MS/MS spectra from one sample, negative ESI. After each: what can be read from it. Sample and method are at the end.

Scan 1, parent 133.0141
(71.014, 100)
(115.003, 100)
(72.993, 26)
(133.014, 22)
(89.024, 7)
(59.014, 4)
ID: Composition C4H5O5-; not identified further. Likely class: Hydroxy acids and derivatives. Confidence 1.00. tR 5.8 min. CE 35.
Peaks:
  m/z 59.014 C2H3O2- (loss of C2H2O3)
  m/z 71.014 C3H3O2- (loss of CH2O3)
  m/z 72.993 C2HO3- (loss of C2H4O2)
  m/z 89.024 C3H5O3- (loss of CO2)
  m/z 115.003 C4H3O4- (loss of H2O)
  m/z 133.014 precursor

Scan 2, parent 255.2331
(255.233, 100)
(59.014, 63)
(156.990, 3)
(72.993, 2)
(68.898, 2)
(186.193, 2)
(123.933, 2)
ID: Ion C16H31O2-, likely [M-H]- of C16H32O2; structure open. Likely class: Fatty Acyls. Confidence 0.93. tR 5.7 min. CE 35.
Peaks:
  m/z 59.014 C2H3O2- (loss of C14H28)
  m/z 255.233 precursor
Possible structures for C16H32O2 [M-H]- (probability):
  30% Palmitic acid, CCCCCCCCCCCCCCCC(=O)O
  7% Tetradecyl acetate, CCCCCCCCCCCCCCOC(C)=O
  63% not listed

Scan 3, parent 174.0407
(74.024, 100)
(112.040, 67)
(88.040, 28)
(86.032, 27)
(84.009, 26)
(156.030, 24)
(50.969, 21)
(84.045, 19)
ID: Composition C6H8NO5-; not identified further. Likely class: Carboxylic acids and derivatives. Confidence 0.99. tR 5.7 min. CE 35.
Peaks:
  m/z 74.024 C2H4NO2- (loss of C4H4O3)
  m/z 84.009 C3H2NO2- (loss of C3H6O3)
  m/z 84.045 C4H6NO- (loss of C2H2O4)
  m/z 88.040 C3H6NO2- (loss of C3H2O3)
  m/z 112.040 C5H6NO2- (loss of CH2O3)
  m/z 156.030 C6H6NO4- (loss of H2O)

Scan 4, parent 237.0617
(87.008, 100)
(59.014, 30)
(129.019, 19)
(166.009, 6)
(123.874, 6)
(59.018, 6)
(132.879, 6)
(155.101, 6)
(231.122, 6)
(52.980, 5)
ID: Composition C8H13O8-; not identified further. Confidence 0.99. tR 5.8 min. CE 35.
Peaks:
  m/z 59.014 C2H3O2- (loss of C6H10O6)
  m/z 87.008 C3H3O3- (loss of C5H10O5)
  m/z 129.019 C5H5O4- (loss of C3H8O4)
Possible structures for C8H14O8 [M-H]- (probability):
  31% 3-Deoxy-manno-oct-2-ulosonic acid, O=C(O)C1(O)CC(O)C(O)C(C(O)CO)O1
  25% O=C(O)C(=O)CC(O)C(O)C(O)C(O)CO
  44% not listed

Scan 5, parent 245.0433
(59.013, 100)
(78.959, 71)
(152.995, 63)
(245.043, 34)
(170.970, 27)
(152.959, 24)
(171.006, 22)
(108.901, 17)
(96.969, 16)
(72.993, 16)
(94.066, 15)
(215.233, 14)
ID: Composition C6H14O8P-; not identified further. Confidence 0.97. tR 5.7 min. CE 35.
Peaks:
  m/z 59.013 C2H3O2- (loss of C4H11O6P)
  m/z 72.993 C2HO3- (loss of C4H13O5P)
  m/z 78.959 O3P- (loss of C6H14O5)
  m/z 96.969 H2O4P- (loss of C6H12O4)
  m/z 152.995 C3H6O5P- (loss of C3H8O3)
  m/z 170.970 C2H4O7P- (loss of C4H10O)
  m/z 171.006 C3H8O6P- (loss of C3H6O2)
  m/z 245.043 precursor

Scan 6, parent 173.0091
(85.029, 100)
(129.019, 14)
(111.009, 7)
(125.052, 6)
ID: Composition C6H5O6-; not identified further. Likely class: Carboxylic acids and derivatives. Confidence 1.00. tR 5.7 min. CE 35.
Peaks:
  m/z 85.029 C4H5O2- (loss of C2O4)
  m/z 111.009 C5H3O3- (loss of CH2O3)
  m/z 129.019 C5H5O4- (loss of CO2)

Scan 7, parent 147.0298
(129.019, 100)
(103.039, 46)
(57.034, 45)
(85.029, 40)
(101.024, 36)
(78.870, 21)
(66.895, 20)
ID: [M-H]- of 2-Hydroxyglutaric acid (C5H8O5); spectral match. O=C(O)CCC(O)C(=O)O Could also be 3-Hydroxyglutaric acid (O=C(O)CC(O)CC(=O)O). Compound class: Organic acids and derivatives / Hydroxy acids and derivatives. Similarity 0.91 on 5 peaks. tR 5.7 min. CE 35.
Peaks:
  m/z 57.034 C3H5O- (loss of C2H2O4)
  m/z 85.029 C4H5O2- (loss of CH2O3)
  m/z 101.024 C4H5O3- (loss of CH2O2)
  m/z 103.039 C4H7O3- (loss of CO2)
  m/z 129.019 C5H5O4- (loss of H2O)

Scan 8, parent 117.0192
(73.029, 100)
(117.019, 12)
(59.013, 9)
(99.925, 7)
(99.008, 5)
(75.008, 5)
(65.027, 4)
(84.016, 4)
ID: Composition C4H5O4-; not identified further. Confidence 1.00. tR 5.7 min. CE 35.
Peaks:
  m/z 59.013 C2H3O2- (loss of C2H2O2)
  m/z 73.029 C3H5O2- (loss of CO2)
  m/z 75.008 C2H3O3- (loss of C2H2O)
  m/z 99.008 C4H3O3- (loss of H2O)
  m/z 117.019 precursor

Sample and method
Sample origin: Vibrio cholerae
Instrument: Thermo Fusion Orbitrap
Study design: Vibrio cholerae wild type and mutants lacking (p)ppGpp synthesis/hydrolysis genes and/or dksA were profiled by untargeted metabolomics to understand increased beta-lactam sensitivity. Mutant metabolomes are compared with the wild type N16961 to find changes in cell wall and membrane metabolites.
Method: hilic neg
Genotype: wild type
Strain: N16961 background
Material: bacterial cells
Sample: sample source: Bacterial origin
Data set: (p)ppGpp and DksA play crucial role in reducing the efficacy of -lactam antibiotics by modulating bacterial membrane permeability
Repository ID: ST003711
